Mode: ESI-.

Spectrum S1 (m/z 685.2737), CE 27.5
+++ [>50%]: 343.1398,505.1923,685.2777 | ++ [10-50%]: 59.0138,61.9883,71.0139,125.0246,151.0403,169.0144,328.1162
Precursor ion composition C36H40F3N2O8-; no structure assigned.
Annotated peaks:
685.2777 precursor
343.1398 C16H23O8-
169.0144 C7H5O5-
151.0403 C8H7O3-
125.0246 C6H5O3-
71.0139 C3H3O2-
59.0138 C2H3O2-

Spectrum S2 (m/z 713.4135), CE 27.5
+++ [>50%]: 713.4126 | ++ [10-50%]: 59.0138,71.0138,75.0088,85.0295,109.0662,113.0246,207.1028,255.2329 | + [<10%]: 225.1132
Ion formula C37H61O13-; adduct and structure open.
Annotated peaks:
713.4126 precursor
255.2329 C16H31O2-
225.1132 C12H17O4-
207.1028 C12H15O3-
113.0246 C5H5O3-
109.0662 C7H9O-
85.0295 C4H5O2-
75.0088 C2H3O3-
71.0138 C3H3O2-
59.0138 C2H3O2-

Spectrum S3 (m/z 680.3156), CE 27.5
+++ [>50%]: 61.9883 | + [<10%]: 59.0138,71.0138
Unassigned.

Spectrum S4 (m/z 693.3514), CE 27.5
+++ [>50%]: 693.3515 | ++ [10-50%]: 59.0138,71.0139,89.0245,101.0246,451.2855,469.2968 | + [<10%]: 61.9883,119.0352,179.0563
Level 4: C36H53O13-.
Annotated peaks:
693.3515 precursor
469.2968 C29H41O5-
451.2855 C29H39O4-
179.0563 C6H11O6-
119.0352 C4H7O4-
101.0246 C4H5O3-
89.0245 C3H5O3-
71.0139 C3H3O2-
59.0138 C2H3O2-

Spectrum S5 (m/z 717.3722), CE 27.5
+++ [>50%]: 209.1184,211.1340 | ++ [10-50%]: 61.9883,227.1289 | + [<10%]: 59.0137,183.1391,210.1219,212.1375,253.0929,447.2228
Unassigned.

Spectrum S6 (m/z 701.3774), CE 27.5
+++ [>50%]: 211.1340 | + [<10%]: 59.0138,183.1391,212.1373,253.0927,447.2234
No confident match or formula.

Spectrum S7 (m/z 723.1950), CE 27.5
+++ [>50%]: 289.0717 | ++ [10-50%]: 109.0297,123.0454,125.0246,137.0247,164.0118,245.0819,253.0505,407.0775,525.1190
C36H35O16-; most likely C36H36O16 as [M-H]-. No structure assigned.
Annotated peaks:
525.1190 C30H21O9-
407.0775 C22H15O8-
289.0717 C15H13O6-
253.0505 C15H9O4-
245.0819 C14H13O4-
137.0247 C7H5O3-
125.0246 C6H5O3-
123.0454 C7H7O2-
109.0297 C6H5O2-

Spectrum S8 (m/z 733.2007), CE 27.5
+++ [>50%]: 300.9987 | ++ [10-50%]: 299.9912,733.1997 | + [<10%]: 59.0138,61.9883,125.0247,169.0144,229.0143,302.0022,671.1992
Unknown.

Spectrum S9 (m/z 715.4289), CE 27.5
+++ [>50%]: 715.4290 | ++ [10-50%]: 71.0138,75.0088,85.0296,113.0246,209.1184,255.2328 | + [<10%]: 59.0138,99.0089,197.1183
C37H63O13-; most likely C37H64O13 as [M-H]-. No structure assigned.
Annotated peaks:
715.4290 precursor
255.2328 C16H31O2-
209.1184 C12H17O3-
197.1183 C11H17O3-
113.0246 C5H5O3-
99.0089 C4H3O3-
85.0296 C4H5O2-
75.0088 C2H3O3-
71.0138 C3H3O2-
59.0138 C2H3O2-

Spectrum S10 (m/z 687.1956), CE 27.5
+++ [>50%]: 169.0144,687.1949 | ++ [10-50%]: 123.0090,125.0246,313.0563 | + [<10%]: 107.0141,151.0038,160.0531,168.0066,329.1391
C33H35O16-; most likely C33H36O16 as [M-H]-. No structure assigned.
Annotated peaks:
687.1949 precursor
329.1391 C19H21O5-
313.0563 C13H13O9-
169.0144 C7H5O5-
160.0531 C10H8O2-•
125.0246 C6H5O3-

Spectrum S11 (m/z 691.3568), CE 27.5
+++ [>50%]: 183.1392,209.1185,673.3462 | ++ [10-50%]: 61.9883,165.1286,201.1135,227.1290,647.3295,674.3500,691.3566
Ion formula C33H55O15-; adduct and structure open.
Annotated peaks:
691.3566 precursor
673.3462 C33H53O14- loss of H2O
647.3295 C31H51O14- loss of C2H4O
227.1290 C12H19O4-
209.1185 C12H17O3-
201.1135 C10H17O4-
183.1392 C11H19O2-
165.1286 C11H17O-

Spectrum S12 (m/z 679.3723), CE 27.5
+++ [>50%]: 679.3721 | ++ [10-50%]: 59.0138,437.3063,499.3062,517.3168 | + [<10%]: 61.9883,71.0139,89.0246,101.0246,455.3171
Ion formula C36H55O12-; adduct and structure open.
Annotated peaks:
679.3721 precursor
517.3168 C30H45O7-
499.3062 C30H43O6-
455.3171 C29H43O4-
437.3063 C29H41O3-
101.0246 C4H5O3-
89.0246 C3H5O3-
71.0139 C3H3O2-
59.0138 C2H3O2-

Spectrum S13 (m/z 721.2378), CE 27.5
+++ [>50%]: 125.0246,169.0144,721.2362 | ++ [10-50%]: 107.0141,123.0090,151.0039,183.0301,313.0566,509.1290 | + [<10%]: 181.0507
C34H41O17-; most likely C34H42O17 as [M-H]-. No structure assigned.
Annotated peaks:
721.2362 precursor
509.1290 C23H25O13-
313.0566 C13H13O9-
183.0301 C8H7O5-
181.0507 C9H9O4-
169.0144 C7H5O5-
125.0246 C6H5O3-

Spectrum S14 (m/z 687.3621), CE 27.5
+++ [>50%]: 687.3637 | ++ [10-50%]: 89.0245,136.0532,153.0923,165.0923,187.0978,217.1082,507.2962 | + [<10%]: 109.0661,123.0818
Ion formula C34H55O14-; adduct and structure open.
Annotated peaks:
687.3637 precursor
507.2962 C28H43O8-
217.1082 C10H17O5-
187.0978 C9H15O4-
165.0923 C10H13O2-
153.0923 C9H13O2-
136.0532 C8H8O2-•
123.0818 C8H11O-
109.0661 C7H9O-
89.0245 C3H5O3-

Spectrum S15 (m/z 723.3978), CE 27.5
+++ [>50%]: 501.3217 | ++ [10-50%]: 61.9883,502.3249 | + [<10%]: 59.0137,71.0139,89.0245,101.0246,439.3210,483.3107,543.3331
Ion formula C38H59O13-; adduct and structure open.
Annotated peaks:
501.3217 C30H45O6-
483.3107 C30H43O5-
59.0137 C2H3O2-

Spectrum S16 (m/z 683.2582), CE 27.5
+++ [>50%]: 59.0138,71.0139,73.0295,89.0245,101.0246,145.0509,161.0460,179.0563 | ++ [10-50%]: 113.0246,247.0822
Ion formula C32H43O16-; adduct and structure open.
Annotated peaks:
247.0822 C10H15O7-
179.0563 C6H11O6-
161.0460 C6H9O5-
145.0509 C6H9O4-
113.0246 C5H5O3-
101.0246 C4H5O3-
89.0245 C3H5O3-
73.0295 C3H5O2-
71.0139 C3H3O2-
59.0138 C2H3O2-

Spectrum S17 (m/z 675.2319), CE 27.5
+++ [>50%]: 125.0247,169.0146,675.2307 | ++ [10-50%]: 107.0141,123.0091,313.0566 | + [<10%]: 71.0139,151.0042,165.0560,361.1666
C33H39O15-; most likely C33H40O15 as [M-H]-. No structure assigned.
Possible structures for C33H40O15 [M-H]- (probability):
COc1cc(CC(CO)C(CO)Cc2ccc(OC3OC(COC(=O)c4cc(O)c(O)c(O)c4)C(O)C(O)C3O)c(OC)c2)ccc1O (in silico) (0.12)
none of these (0.88)
Annotated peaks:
675.2307 precursor
361.1666 C20H25O6-
313.0566 C13H13O9-
169.0146 C7H5O5-
165.0560 C9H9O3-
125.0247 C6H5O3-
71.0139 C3H3O2-

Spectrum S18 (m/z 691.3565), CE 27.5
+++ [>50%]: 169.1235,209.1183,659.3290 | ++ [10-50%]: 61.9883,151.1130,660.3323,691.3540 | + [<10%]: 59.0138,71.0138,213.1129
Ion formula C33H55O15-; adduct and structure open.
Annotated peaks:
691.3540 precursor
659.3290 C32H51O14- loss of CH4O
213.1129 C11H17O4-
209.1183 C12H17O3-
169.1235 C10H17O2-
151.1130 C10H15O-
71.0138 C3H3O2-
59.0138 C2H3O2-

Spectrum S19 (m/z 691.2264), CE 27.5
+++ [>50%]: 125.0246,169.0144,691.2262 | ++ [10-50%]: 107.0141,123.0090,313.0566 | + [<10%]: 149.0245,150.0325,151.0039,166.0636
C33H39O16-; most likely C33H40O16 as [M-H]-. No structure assigned. Likely class: Lignan glycosides.
Possible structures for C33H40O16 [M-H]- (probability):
COc1cc(CCCO)ccc1OC(CO)C(O)c1ccc(OC2OC(COC(=O)c3cc(O)c(O)c(O)c3)C(O)C(O)C2O)c(OC)c1 (in silico) (0.12)
none of these (0.88)
Annotated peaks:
691.2262 precursor
313.0566 C13H13O9-
169.0144 C7H5O5-
150.0325 C8H6O3-•
149.0245 C8H5O3-
125.0246 C6H5O3-

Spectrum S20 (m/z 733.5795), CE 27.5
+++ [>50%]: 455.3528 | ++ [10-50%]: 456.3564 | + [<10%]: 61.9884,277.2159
Unassigned.

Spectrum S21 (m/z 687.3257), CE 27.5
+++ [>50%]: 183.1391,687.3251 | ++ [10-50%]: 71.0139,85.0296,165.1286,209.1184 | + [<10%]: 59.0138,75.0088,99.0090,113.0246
C33H51O15-; most likely C33H52O15 as [M-H]-. No structure assigned.
Annotated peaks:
687.3251 precursor
209.1184 C12H17O3-
183.1391 C11H19O2-
165.1286 C11H17O-
113.0246 C5H5O3-
99.0090 C4H3O3-
85.0296 C4H5O2-
75.0088 C2H3O3-
71.0139 C3H3O2-
59.0138 C2H3O2-

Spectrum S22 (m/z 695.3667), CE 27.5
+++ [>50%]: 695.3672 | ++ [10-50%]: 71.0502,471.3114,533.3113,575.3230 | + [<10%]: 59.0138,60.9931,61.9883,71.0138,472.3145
Level 4: C36H55O13-.
Annotated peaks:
695.3672 precursor
575.3230 C32H47O9-
533.3113 C30H45O8-
471.3114 C29H43O5-
71.0502 C4H7O-
71.0138 C3H3O2-
60.9931 CHO3-
59.0138 C2H3O2-

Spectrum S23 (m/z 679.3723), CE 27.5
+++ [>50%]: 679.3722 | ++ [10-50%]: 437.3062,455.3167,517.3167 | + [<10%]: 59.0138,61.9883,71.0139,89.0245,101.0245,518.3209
Ion formula C36H55O12-; adduct and structure open.
Annotated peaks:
679.3722 precursor
517.3167 C30H45O7-
455.3167 C29H43O4-
437.3062 C29H41O3-
101.0245 C4H5O3-
89.0245 C3H5O3-
71.0139 C3H3O2-
59.0138 C2H3O2-

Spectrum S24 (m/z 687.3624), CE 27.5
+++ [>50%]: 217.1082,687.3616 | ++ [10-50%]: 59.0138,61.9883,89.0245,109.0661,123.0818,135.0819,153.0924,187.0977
Ion formula C34H55O14-; adduct and structure open.
Annotated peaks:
687.3616 precursor
217.1082 C10H17O5-
187.0977 C9H15O4-
153.0924 C9H13O2-
135.0819 C9H11O-
123.0818 C8H11O-
109.0661 C7H9O-
89.0245 C3H5O3-
59.0138 C2H3O2-

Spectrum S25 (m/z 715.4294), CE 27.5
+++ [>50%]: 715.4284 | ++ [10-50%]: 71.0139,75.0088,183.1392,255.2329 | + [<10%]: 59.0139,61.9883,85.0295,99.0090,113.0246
Ion formula C37H63O13-; adduct and structure open.
Annotated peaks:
715.4284 precursor
255.2329 C16H31O2-
183.1392 C11H19O2-
113.0246 C5H5O3-
99.0090 C4H3O3-
85.0295 C4H5O2-
75.0088 C2H3O3-
71.0139 C3H3O2-
59.0139 C2H3O2-

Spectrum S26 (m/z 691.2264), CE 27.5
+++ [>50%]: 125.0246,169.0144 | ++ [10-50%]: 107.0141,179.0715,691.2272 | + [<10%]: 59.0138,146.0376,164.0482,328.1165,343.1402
C33H39O16-; most likely C33H40O16 as [M-H]-. No structure assigned.
Annotated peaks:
691.2272 precursor
343.1402 C16H23O8-
179.0715 C10H11O3-
169.0144 C7H5O5-
125.0246 C6H5O3-
59.0138 C2H3O2-

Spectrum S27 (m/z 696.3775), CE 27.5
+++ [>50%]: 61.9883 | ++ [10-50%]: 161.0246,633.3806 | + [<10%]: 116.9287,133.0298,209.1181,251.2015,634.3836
Not annotated.

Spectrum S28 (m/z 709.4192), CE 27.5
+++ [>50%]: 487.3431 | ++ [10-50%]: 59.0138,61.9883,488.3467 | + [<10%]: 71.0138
Ion formula C38H61O12-; adduct and structure open. Likely class: Prenol lipids.
Annotated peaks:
487.3431 C30H47O5-
59.0138 C2H3O2-

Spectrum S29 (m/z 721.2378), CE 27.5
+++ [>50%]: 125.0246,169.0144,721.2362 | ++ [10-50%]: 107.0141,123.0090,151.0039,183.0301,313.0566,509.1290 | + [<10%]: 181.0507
C34H41O17-; most likely C34H42O17 as [M-H]-. No structure assigned.
Annotated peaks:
721.2362 precursor
509.1290 C23H25O13-
313.0566 C13H13O9-
183.0301 C8H7O5-
181.0507 C9H9O4-
169.0144 C7H5O5-
125.0246 C6H5O3-

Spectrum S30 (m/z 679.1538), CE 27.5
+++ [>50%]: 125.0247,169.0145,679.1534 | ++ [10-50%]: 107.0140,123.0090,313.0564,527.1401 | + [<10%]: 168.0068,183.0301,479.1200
C30H31O18-; most likely C30H32O18 as [M-H]-. No structure assigned.
Annotated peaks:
679.1534 precursor
527.1401 C23H27O14-
479.1200 C22H23O12-
313.0564 C13H13O9-
183.0301 C8H7O5-
169.0145 C7H5O5-
125.0247 C6H5O3-

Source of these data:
Species named by the depositors: Quercus aliena var. acutiserrata
Mass spectrometer: Q Exactive
Dataset: Reference metabolome of Quercus aliena var. acutiserrata, several tissues, redundant spectra removed
